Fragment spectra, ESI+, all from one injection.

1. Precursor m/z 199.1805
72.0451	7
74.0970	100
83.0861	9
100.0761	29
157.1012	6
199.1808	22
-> Fragments: 100.0761 C5H10NO+, 83.0861 C6H11+, 74.0970 C4H12N+. Ion C11H23N2O+, likely [M+H]+ of C11H22N2O; structure open. Retention 475 s.
Chance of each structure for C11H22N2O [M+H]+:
- 0.20 3-cyclohexyl-1,1-diethylurea, CCN(CC)C(=O)NC1CCCCC1
- 0.80 none of these

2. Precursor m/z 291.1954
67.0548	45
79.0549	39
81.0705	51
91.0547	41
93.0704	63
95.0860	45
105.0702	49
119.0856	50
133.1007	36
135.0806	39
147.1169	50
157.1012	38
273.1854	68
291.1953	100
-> Fragment formulas: 273.1854 C18H25O2+, 147.1169 C11H15+, 93.0704 C7H9+, 81.0705 C6H9+. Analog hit: FA 18:4;O | [M+H-H2O]+ | delta +15.9949 | +O. Ion formula C18H27O3+. Probably an extra oxygen (hydroxylated or oxidized form); the site is not known. The formula is firmer than the structure. Retention 475 s.

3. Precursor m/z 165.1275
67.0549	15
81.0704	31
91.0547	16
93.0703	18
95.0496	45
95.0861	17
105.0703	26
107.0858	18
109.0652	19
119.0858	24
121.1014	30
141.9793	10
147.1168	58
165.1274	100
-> Assigned ions: 147.1168 C11H15+, 95.0496 C6H7O+. The ion is C11H17O+. Class: Organooxygen compounds. Retention 475 s.

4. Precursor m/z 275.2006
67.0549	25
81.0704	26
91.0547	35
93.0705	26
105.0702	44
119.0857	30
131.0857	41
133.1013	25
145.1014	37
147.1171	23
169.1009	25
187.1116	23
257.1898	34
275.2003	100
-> The ion is C18H27O2+. Retention 477 s.

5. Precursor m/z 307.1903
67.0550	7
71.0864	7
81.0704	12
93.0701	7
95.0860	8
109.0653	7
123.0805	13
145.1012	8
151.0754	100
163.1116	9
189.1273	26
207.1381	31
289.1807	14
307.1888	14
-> Assigned ions: 289.1807 C18H25O3+, 207.1381 C13H19O2+, 189.1273 C13H17O+, 151.0754 C9H11O2+. The ion is C18H27O4+. Retention 477 s.

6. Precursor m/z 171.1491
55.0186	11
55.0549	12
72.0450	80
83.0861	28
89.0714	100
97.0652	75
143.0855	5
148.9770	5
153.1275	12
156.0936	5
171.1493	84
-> Assigned ions: 89.0714 C3H9N2O+, 72.0450 C3H6NO+. The ion is C9H19N2O+. Retention 478 s.

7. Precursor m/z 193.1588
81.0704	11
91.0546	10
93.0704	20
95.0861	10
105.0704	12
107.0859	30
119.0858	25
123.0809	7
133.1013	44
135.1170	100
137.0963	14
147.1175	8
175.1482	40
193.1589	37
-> Fragment formulas: 175.1482 C13H19+, 135.1170 C10H15+, 133.1013 C10H13+, 119.0858 C9H11+, 107.0859 C8H11+, 93.0704 C7H9+. Ion C13H21O+, likely [M+H]+ of C13H20O; structure open. Retention 479 s.
Chance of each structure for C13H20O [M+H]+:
- 0.05 Ionone, CC(=O)C=CC1C(C)=CCCC1(C)C
- 0.05 1-(3-methyl-6-prop-1-en-2-ylcyclohex-2-en-1-yl)propan-2-one, C=C(C)C1CCC(C)=CC1CC(C)=O
- 0.04 pseudoionone, CC(=O)C=CC=C(C)CCC=C(C)C
- 0.86 none of these

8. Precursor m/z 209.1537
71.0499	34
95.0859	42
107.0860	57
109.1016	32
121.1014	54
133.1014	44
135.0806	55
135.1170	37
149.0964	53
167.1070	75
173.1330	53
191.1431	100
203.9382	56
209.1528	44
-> Peaks explained: 191.1431 C13H19O+, 167.1070 C10H15O2+, 135.0806 C9H11O+, 107.0860 C8H11+. The ion is C13H21O2+. Retention 479 s.

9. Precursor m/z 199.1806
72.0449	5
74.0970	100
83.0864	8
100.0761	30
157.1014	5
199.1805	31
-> Peaks explained: 100.0761 C5H10NO+, 83.0864 C6H11+, 74.0970 C4H12N+, 72.0449 C3H6NO+. Ion C11H23N2O+, likely [M+H]+ of C11H22N2O; structure open. Class: Organic carbonic acids and derivatives. Retention 480 s.
Chance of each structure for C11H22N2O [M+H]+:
- 0.20 3-cyclohexyl-1,1-diethylurea, CCN(CC)C(=O)NC1CCCCC1
- 0.80 none of these

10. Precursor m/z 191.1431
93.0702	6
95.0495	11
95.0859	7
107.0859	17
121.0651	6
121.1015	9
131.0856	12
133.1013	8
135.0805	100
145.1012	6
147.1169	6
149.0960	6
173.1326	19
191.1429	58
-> Peaks explained: 173.1326 C13H17+, 135.0805 C9H11O+. The ion is C13H19O+. Retention 480 s.

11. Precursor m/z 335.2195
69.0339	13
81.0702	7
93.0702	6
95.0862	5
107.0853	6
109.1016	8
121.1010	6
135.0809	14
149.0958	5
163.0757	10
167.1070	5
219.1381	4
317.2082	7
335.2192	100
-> The ion is C18H32NaO4+. Another ion of the same compound would help confirm this. Retention 482 s.

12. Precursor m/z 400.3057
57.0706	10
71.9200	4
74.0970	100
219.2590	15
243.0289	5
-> Fragment formulas: 74.0970 C4H12N+, 57.0706 C4H9+. The ion is C22H42NO5+. Retention 483 s.

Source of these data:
Organism: Synechococcus sp. PCC 7502
MS platform: Q Exactive HF
Run details: extract: solid phase extraction; material: culture supernatant; setting: shaking flask culture
Title: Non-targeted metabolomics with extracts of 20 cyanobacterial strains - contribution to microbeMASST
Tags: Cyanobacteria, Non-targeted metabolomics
